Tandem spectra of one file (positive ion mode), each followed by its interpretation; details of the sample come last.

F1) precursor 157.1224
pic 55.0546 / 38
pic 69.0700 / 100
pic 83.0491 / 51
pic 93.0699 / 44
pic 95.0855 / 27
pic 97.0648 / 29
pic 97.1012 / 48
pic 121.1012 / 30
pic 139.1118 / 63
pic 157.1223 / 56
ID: The ion is C9H17O2+. Confidence 1.00. tR 4.9 min.

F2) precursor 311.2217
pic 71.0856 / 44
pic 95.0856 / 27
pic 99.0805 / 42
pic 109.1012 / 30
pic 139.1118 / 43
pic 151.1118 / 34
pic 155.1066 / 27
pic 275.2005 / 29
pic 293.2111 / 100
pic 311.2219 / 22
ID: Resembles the [M+H]+ spectrum of FA 18:2;O (m/z 297.2424); the precursor differs by +O -H2. Ion C18H31O4+, neutral C18H30O4. The formula is firmer than the structure. tR 4.9 min.

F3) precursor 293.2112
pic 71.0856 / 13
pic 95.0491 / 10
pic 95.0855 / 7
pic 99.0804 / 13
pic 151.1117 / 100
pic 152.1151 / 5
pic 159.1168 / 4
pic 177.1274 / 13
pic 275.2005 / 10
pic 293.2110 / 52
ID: The ion is C18H29O3+. Confidence 1.00. tR 4.9 min.

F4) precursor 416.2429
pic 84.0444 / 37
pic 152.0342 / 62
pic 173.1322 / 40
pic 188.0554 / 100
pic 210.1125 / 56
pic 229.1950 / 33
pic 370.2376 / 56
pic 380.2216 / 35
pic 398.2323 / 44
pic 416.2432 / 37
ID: C24H34NO5+; most likely C24H33NO5 as [M+H]+. No structure assigned. Confidence 0.99. tR 4.9 min.

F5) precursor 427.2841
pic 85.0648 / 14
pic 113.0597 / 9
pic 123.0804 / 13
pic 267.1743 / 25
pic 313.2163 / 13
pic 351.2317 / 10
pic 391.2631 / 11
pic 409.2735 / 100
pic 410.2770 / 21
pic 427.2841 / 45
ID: The ion is C27H39O4+. Confidence 1.00. tR 4.9 min.

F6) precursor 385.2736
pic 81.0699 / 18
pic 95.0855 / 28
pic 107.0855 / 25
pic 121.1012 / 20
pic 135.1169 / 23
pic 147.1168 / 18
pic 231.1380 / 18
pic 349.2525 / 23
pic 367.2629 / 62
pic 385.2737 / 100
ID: The ion is C25H37O3+. Confidence 1.00. tR 4.9 min.

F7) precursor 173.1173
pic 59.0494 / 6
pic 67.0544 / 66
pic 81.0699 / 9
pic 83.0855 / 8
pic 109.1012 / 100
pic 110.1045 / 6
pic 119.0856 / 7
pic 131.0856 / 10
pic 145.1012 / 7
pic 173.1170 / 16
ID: The ion is C9H17O3+. Confidence 1.00. tR 4.9 min.

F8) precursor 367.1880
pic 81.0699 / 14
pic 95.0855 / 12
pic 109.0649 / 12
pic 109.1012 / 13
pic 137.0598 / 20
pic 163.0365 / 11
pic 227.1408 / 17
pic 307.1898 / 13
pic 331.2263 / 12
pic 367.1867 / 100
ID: C21H28NaO4+; most likely C21H28O4 as [M+Na]+. No structure assigned. Confidence 0.98. tR 4.9 min.

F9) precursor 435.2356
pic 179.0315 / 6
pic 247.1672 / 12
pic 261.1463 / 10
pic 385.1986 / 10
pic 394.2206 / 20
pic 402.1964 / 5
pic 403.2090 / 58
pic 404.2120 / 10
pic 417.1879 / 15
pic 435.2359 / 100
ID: C22H36NaO7+; most likely C22H36O7 as [M+Na]+. No structure assigned. Confidence 0.95. tR 4.9 min.

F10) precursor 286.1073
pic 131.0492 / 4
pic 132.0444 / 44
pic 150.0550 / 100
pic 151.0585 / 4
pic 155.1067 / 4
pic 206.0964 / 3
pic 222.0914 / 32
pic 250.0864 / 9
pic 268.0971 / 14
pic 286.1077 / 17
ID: C16H16NO4+; most likely C16H15NO4 as [M+H]+. No structure assigned. Confidence 1.00. tR 4.9 min.
Possible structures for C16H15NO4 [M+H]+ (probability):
- O=C(O)c1ccccc1NCC(C(=O)O)c1ccccc1 (in silico), p=0.19
- not listed, p=0.81

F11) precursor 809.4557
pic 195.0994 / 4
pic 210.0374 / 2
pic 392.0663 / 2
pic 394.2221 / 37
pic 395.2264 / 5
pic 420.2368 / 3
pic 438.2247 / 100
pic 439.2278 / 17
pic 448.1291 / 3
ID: Unassigned. tR 4.9 min.

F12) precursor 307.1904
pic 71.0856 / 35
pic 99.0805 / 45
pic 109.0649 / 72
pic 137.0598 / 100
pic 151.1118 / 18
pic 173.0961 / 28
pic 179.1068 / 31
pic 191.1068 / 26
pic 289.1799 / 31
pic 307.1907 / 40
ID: The ion is C18H27O4+. Confidence 1.00. tR 5.0 min.

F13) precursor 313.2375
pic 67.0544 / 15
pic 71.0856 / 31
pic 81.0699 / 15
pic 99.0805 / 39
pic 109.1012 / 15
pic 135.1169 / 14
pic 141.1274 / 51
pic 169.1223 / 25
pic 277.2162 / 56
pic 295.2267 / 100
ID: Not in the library, but it fragments like FA 18:2;O offset by +15.9949 = +O. That gives C18H32O4 ([M+H]+). The formula is firmer than the structure. tR 5.0 min.

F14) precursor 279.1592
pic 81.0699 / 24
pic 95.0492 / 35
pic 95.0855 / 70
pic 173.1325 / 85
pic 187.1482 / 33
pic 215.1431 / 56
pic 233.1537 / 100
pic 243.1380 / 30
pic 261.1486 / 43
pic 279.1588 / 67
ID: The ion is C16H23O4+. Confidence 1.00. tR 5.0 min.

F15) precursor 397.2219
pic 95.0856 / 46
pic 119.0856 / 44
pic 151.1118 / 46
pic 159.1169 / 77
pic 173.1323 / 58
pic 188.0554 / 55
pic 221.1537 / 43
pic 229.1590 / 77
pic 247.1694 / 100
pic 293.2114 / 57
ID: The ion is C21H33O7+. Another ion of the same compound would help confirm this. Confidence 0.91. tR 5.0 min.

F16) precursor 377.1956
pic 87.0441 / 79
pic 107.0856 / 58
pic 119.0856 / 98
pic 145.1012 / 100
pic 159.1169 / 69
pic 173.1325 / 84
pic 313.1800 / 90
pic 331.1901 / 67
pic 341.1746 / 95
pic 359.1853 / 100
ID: C21H29O6+; most likely C21H28O6 as [M+H]+. No structure assigned. Confidence 0.75. tR 5.0 min.

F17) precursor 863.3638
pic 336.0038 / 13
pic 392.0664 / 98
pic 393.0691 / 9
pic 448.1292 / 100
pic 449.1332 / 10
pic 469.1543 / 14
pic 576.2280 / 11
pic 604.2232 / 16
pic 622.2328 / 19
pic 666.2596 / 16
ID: Unassigned. tR 5.0 min.

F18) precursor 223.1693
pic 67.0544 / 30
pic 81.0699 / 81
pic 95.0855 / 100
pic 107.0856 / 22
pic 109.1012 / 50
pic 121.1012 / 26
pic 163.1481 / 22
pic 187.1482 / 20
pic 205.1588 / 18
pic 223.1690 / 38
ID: The ion is C14H23O2+. Confidence 1.00. tR 5.0 min.

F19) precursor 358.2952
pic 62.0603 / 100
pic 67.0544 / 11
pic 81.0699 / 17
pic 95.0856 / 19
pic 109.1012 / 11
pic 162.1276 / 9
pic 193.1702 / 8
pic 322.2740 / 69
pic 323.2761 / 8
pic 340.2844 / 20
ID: The ion is C20H40NO4+. Confidence 0.99. tR 5.0 min.

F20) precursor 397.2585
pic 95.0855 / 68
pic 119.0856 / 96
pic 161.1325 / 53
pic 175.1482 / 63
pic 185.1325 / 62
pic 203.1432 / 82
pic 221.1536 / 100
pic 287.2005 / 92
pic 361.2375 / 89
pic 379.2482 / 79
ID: The ion is C22H37O6+. Confidence 0.95. tR 5.0 min.

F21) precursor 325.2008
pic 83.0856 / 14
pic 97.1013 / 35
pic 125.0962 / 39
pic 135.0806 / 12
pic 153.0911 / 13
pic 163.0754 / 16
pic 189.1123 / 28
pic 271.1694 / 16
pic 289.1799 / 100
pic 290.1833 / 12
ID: C18H29O5+; most likely C18H28O5 as [M+H]+. No structure assigned. Confidence 0.84. tR 5.0 min.

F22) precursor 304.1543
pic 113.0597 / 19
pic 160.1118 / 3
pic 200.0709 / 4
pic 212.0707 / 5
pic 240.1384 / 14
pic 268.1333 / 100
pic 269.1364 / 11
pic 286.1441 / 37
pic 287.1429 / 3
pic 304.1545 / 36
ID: The ion is C17H22NO4+. Confidence 1.00. tR 5.0 min.

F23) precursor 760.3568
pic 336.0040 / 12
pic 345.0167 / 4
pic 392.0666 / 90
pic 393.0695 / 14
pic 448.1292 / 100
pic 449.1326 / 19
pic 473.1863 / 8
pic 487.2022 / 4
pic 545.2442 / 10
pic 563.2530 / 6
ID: Unknown. tR 5.1 min.

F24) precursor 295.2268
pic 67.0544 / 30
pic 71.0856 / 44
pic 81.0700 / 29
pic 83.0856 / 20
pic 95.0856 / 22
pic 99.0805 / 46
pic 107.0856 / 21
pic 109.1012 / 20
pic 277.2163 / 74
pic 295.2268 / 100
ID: The ion is C18H31O3+. Confidence 1.00. tR 5.1 min.

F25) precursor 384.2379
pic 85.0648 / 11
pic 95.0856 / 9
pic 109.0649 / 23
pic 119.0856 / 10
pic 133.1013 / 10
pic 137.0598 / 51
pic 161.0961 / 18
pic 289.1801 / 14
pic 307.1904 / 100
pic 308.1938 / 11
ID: The ion is C20H34NO6+. Confidence 0.99. tR 5.1 min.

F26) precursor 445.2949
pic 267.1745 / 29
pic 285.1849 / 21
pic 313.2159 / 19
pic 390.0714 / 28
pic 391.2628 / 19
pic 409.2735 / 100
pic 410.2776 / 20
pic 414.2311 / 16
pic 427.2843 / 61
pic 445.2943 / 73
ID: The ion is C27H41O5+. Confidence 1.00. tR 5.1 min.

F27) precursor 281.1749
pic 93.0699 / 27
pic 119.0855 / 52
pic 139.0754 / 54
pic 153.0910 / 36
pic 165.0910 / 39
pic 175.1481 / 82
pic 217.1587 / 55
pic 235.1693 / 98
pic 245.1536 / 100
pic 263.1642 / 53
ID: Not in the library, but it fragments like a known compound (C=CC1(C)CC(O)C2(CCC3C(C)(C(=O)O)CCCC3(C)C2=O)C1) offset by -54.0470 = -C4H6. Ion C16H25O4+, neutral C16H24O4. The link is tentative. tR 5.1 min.

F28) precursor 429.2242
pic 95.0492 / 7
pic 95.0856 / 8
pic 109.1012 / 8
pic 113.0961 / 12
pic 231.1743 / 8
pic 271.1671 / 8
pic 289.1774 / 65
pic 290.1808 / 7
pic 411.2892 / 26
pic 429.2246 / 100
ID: C23H34NaO6+; most likely C23H34O6 as [M+Na]+. No structure assigned. Confidence 0.93. tR 5.1 min.

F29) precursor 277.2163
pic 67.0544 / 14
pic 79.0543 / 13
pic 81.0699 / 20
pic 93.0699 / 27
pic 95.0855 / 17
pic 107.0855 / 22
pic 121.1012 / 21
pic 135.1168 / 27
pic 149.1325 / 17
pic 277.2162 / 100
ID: The ion is C18H29O2+. Confidence 1.00. tR 5.1 min.

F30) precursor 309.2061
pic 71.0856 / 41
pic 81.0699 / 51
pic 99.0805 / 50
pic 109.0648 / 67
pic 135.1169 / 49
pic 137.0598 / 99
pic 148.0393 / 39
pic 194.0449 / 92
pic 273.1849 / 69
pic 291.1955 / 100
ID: The ion is C18H29O4+. Confidence 0.99. tR 5.2 min.

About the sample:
Sample origin: Alternaria
Mass spectrometer: Q Exactive
Time: 3 weeks
Material: fungal culture extract
Extract: ethyl acetate
Method: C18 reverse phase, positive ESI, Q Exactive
Dataset: Chemical and Genetic Fungal Diversity
Accession: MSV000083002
